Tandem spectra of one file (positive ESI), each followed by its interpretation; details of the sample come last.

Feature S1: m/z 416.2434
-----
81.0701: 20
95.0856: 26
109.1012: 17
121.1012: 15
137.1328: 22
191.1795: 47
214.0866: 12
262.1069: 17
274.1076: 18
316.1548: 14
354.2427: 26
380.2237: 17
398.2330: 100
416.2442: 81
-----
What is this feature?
Composition C24H34NO5+; not identified further. Retention time: 10.3 min.
Peak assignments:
- 81.0701 C6H9+
- 95.0856 C7H11+
- 109.1012 C8H13+
- 121.1012 C9H13+
- 137.1328 C10H17+
- 191.1795 C14H23+
- 214.0866 C13H12NO2+
- 262.1069 C14H16NO4+
- 274.1076 C15H16NO4+
- 316.1548 C18H22NO4+
- 354.2427 C23H32NO2+
- 380.2237 C24H30NO3+
- 398.2330 C24H32NO4+
- 416.2442 C24H34NO5+ precursor

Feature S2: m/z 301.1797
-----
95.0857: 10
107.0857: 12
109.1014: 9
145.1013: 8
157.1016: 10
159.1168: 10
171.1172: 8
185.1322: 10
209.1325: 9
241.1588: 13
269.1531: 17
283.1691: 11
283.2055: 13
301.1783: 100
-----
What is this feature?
Composition C19H25O3+; not identified further. Retention time: 10.3 min.
Peak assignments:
- 95.0857 C7H11+
- 107.0857 C8H11+
- 109.1014 C8H13+
- 145.1013 C11H13+
- 157.1016 C12H13+
- 159.1168 C12H15+
- 171.1172 C13H15+
- 185.1322 C14H17+
- 209.1325 C16H17+
- 241.1588 C17H21O+
- 269.1531 C18H21O2+
- 283.1691 C19H23O2+
- 301.1783 C19H25O3+ precursor

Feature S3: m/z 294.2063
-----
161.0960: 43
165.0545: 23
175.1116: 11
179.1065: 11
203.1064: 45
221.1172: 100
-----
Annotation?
Composition C17H28NO3+; not identified further. Likely class: Benzene and substituted derivatives. Retention time: 10.4 min.
Peak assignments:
- 161.0960 C11H13O+
- 165.0545 C9H9O3+
- 175.1116 C12H15O+
- 179.1065 C11H15O2+
- 221.1172 C13H17O3+

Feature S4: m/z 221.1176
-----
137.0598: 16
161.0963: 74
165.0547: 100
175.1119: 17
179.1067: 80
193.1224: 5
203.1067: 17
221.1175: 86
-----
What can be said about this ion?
Composition C13H17O3+; not identified further. Retention time: 10.4 min.
Peak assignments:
- 137.0598 C8H9O2+
- 161.0963 C11H13O+
- 165.0547 C9H9O3+
- 175.1119 C12H15O+
- 179.1067 C11H15O2+
- 193.1224 C12H17O2+
- 203.1067 C13H15O2+
- 221.1175 C13H17O3+ precursor

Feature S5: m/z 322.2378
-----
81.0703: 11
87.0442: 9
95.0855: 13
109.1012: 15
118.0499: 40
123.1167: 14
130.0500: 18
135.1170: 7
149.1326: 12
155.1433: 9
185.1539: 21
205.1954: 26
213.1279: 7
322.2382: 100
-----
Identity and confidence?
C19H32NO3+; most likely C19H31NO3 as [M+H]+. No structure assigned. Retention time: 10.4 min.
Peak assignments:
- 81.0703 C6H9+
- 87.0442 C4H7O2+
- 95.0855 C7H11+
- 109.1012 C8H13+
- 118.0499 C4H8NO3+
- 123.1167 C9H15+
- 130.0500 C5H8NO3+
- 135.1170 C10H15+
- 149.1326 C11H17+
- 155.1433 C10H19O+
- 185.1539 C11H21O2+
- 205.1954 C15H25+
- 322.2382 C19H32NO3+ precursor

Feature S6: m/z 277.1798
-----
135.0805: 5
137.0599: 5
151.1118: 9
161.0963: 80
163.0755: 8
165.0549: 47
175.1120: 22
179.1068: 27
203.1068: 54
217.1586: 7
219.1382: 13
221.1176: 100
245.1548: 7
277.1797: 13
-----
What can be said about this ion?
Composition C17H25O3+; not identified further. Retention time: 10.4 min.
Peak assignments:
- 135.0805 C9H11O+
- 137.0599 C8H9O2+
- 151.1118 C10H15O+
- 161.0963 C11H13O+
- 163.0755 C10H11O2+
- 165.0549 C9H9O3+
- 175.1120 C12H15O+
- 179.1068 C11H15O2+
- 203.1068 C13H15O2+
- 217.1586 C15H21O+
- 219.1382 C14H19O2+
- 221.1176 C13H17O3+
- 245.1548 C16H21O2+
- 277.1797 C17H25O3+ precursor

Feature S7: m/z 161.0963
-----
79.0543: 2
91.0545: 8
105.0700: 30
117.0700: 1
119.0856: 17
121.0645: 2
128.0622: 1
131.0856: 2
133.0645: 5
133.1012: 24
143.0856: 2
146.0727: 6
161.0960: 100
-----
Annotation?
Composition C11H13O+; not identified further. Retention time: 10.4 min.
Peak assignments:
- 79.0543 C6H7+
- 91.0545 C7H7+
- 105.0700 C8H9+
- 117.0700 C9H9+
- 119.0856 C9H11+
- 121.0645 C8H9O+
- 131.0856 C10H11+
- 133.0645 C9H9O+
- 133.1012 C10H13+
- 143.0856 C11H11+
- 146.0727 C10H10O+•
- 161.0960 C11H13O+ precursor

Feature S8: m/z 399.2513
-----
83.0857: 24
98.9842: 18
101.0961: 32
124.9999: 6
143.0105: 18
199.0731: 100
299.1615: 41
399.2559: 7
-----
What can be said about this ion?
C18H39O7P, seen as [M+H]+. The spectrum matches Tri(butoxyethyl)phosphate, O(CCOCCCC)P(=O)(OCCOCCCC)OCCOCCCC (MSI level 2). Retention time: 10.4 min.
Peak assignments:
- 83.0857 C6H11+
- 98.9842 H4O4P+
- 101.0961 C6H13O+ from *CCOCCCC
- 124.9999 C2H6O4P+
- 143.0105 C2H8O5P+
- 199.0731 C6H16O5P+
- 299.1615 C12H28O6P+ from *OP(=O)(OCCOCCCC)OCCOCCCC

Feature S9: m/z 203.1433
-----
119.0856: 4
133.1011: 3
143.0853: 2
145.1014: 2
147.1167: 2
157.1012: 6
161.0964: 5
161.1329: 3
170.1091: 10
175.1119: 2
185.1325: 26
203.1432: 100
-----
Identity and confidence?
Composition C14H19O+; not identified further. Retention time: 10.4 min.
Peak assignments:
- 119.0856 C9H11+
- 133.1011 C10H13+
- 143.0853 C11H11+
- 145.1014 C11H13+
- 147.1167 C11H15+
- 157.1012 C12H13+
- 161.0964 C11H13O+
- 161.1329 C12H17+
- 170.1091 C13H14+•
- 175.1119 C12H15O+
- 185.1325 C14H17+
- 203.1432 C14H19O+ precursor

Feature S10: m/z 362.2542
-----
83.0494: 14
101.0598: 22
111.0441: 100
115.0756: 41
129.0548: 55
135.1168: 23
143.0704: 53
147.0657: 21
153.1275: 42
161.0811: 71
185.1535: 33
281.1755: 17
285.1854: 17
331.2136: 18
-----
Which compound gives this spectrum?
C18H36NO6+; most likely C18H32O6 as [M+NH4]+. No structure assigned. Likely class: Fatty Acyls. Retention time: 10.4 min.
Peak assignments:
- 83.0494 C5H7O+
- 101.0598 C5H9O2+
- 111.0441 C6H7O2+
- 115.0756 C6H11O2+
- 129.0548 C6H9O3+
- 135.1168 C10H15+
- 143.0704 C7H11O3+
- 147.0657 C6H11O4+
- 153.1275 C10H17O+
- 161.0811 C7H13O4+
- 185.1535 C11H21O2+
- 281.1755 C16H25O4+

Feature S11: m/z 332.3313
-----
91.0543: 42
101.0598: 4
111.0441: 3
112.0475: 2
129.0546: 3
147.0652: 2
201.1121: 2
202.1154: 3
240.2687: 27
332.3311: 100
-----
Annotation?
Benzyl-dimethyl-tetradecylammonium, CCCCCCCCCCCCCC[N+](C)(C)Cc1ccccc1 or a close isomer (C23H42N, [M]+). Likely class: Benzene and substituted derivatives. Retention time: 10.5 min.
Chance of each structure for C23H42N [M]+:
- Benzyl-dimethyl-tetradecylammonium, CCCCCCCCCCCCCC[N+](C)(C)Cc1ccccc1: 0.96
- not listed: 0.04
Peak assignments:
- 91.0543 C7H7+
- 240.2687 C16H34N+
- 332.3311 C23H42N+ precursor

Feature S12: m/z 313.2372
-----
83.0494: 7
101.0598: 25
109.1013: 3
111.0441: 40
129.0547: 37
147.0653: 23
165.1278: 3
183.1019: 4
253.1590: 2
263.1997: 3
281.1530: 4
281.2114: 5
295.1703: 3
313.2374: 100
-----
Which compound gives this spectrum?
Composition C18H33O4+; not identified further. Likely class: Fatty Acyls. Retention time: 10.5 min.
Peak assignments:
- 83.0494 C5H7O+
- 101.0598 C5H9O2+
- 109.1013 C8H13+
- 111.0441 C6H7O2+
- 129.0547 C6H9O3+
- 147.0653 C6H11O4+
- 165.1278 C11H17O+
- 183.1019 C10H15O3+
- 263.1997 C17H27O2+
- 281.2114 C17H29O3+
- 313.2374 C18H33O4+ precursor

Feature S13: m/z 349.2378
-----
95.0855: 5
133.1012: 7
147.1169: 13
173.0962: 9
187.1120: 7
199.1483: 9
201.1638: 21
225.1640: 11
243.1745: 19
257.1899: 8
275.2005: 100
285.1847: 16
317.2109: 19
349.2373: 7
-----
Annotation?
Composition C21H33O4+; not identified further. Retention time: 10.5 min.
Peak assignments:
- 95.0855 C7H11+
- 133.1012 C10H13+
- 147.1169 C11H15+
- 173.0962 C12H13O+
- 187.1120 C13H15O+
- 199.1483 C15H19+
- 201.1638 C15H21+
- 243.1745 C17H23O+
- 257.1899 C18H25O+
- 275.2005 C18H27O2+
- 285.1847 C19H25O2+
- 317.2109 C20H29O3+
- 349.2373 C21H33O4+ precursor

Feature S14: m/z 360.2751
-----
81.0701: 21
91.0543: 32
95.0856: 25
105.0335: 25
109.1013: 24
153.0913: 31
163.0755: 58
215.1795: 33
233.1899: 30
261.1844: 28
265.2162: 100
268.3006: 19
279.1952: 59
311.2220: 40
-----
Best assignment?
Composition C19H38NO5+; not identified further. Retention time: 10.5 min.
Peak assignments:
- 81.0701 C6H9+
- 91.0543 C7H7+
- 95.0856 C7H11+
- 105.0335 C7H5O+
- 109.1013 C8H13+
- 153.0913 C9H13O2+
- 163.0755 C10H11O2+
- 215.1795 C16H23+
- 233.1899 C16H25O+
- 261.1844 C17H25O2+
- 265.2162 C17H29O2+
- 279.1952 C17H27O3+
- 311.2220 C18H31O4+

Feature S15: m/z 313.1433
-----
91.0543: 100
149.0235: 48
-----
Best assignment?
Benzyl butyl phthalate, CCCCOC(=O)c1ccccc1C(=O)OCc1ccccc1 or a close isomer (C19H20O4, [M+H]+). Likely class: Benzene and substituted derivatives. Retention time: 10.5 min.
Chance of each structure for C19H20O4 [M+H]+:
- Benzyl butyl phthalate, CCCCOC(=O)c1ccccc1C(=O)OCc1ccccc1: 0.93
- not listed: 0.07
Peak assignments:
- 91.0543 C7H7+
- 149.0235 C8H5O3+

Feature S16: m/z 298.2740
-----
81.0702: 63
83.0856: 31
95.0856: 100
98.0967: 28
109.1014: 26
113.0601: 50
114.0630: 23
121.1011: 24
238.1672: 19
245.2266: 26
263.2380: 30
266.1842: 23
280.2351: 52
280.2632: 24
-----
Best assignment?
Composition C18H36NO2+; not identified further. Retention time: 10.6 min.
Chance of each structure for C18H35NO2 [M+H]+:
- 12-aminooctadec-9-enoic acid, CCCCCCC(N)CC=CCCCCCCCC(=O)O: 0.15
- 18-aminooctadec-2-enoic acid, NCCCCCCCCCCCCCCCC=CC(=O)O: 0.04
- not listed: 0.81
Peak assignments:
- 81.0702 C6H9+
- 83.0856 C6H11+
- 95.0856 C7H11+
- 98.0967 C6H12N+
- 109.1014 C8H13+
- 113.0601 C6H9O2+
- 121.1011 C9H13+
- 245.2266 C18H29+
- 263.2380 C18H31O+
- 280.2632 C18H34NO+

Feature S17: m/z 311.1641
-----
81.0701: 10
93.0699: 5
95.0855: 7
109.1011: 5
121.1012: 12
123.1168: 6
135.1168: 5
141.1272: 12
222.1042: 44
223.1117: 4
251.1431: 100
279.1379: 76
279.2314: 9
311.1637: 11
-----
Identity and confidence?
Composition C20H23O3+; not identified further. Retention time: 10.6 min.
Peak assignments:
- 81.0701 C6H9+
- 93.0699 C7H9+
- 95.0855 C7H11+
- 109.1011 C8H13+
- 121.1012 C9H13+
- 123.1168 C9H15+
- 135.1168 C10H15+
- 141.1272 C9H17O+
- 222.1042 C16H14O+•
- 223.1117 C16H15O+
- 251.1431 C18H19O+
- 279.1379 C19H19O2+
- 311.1637 C20H23O3+ precursor

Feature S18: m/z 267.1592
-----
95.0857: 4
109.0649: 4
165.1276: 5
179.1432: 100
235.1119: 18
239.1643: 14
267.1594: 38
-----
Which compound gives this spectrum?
Composition C15H23O4+; not identified further. Retention time: 10.6 min.
Peak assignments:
- 95.0857 C7H11+
- 109.0649 C7H9O+
- 165.1276 C11H17O+
- 179.1432 C12H19O+
- 239.1643 C14H23O3+
- 267.1594 C15H23O4+ precursor

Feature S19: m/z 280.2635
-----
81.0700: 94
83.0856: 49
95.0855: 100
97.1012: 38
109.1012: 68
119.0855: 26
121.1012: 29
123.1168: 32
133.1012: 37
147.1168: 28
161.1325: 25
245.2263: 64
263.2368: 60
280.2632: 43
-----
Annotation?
Composition C18H34NO+; not identified further. Likely class: Fatty Acyls. Retention time: 10.6 min.
Peak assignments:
- 81.0700 C6H9+
- 83.0856 C6H11+
- 95.0855 C7H11+
- 97.1012 C7H13+
- 109.1012 C8H13+
- 119.0855 C9H11+
- 121.1012 C9H13+
- 123.1168 C9H15+
- 133.1012 C10H13+
- 147.1168 C11H15+
- 245.2263 C18H29+
- 263.2368 C18H31O+
- 280.2632 C18H34NO+ precursor

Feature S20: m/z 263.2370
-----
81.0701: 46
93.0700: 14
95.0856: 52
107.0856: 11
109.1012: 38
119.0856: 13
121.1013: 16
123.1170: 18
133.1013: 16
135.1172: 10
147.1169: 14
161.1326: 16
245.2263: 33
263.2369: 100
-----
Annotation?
Composition C18H31O+; not identified further. Likely class: Fatty Acyls. Retention time: 10.6 min.
Peak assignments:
- 81.0701 C6H9+
- 93.0700 C7H9+
- 95.0856 C7H11+
- 107.0856 C8H11+
- 109.1012 C8H13+
- 119.0856 C9H11+
- 121.1013 C9H13+
- 123.1170 C9H15+
- 133.1013 C10H13+
- 135.1172 C10H15+
- 147.1169 C11H15+
- 161.1326 C12H17+
- 245.2263 C18H29+
- 263.2369 C18H31O+ precursor

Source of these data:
Source given for the study: environmental samples
Instrument: Q Exactive
Sample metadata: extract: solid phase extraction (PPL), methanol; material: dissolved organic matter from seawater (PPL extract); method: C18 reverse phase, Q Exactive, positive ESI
Dataset: Lab ETNP 2017 and 2018
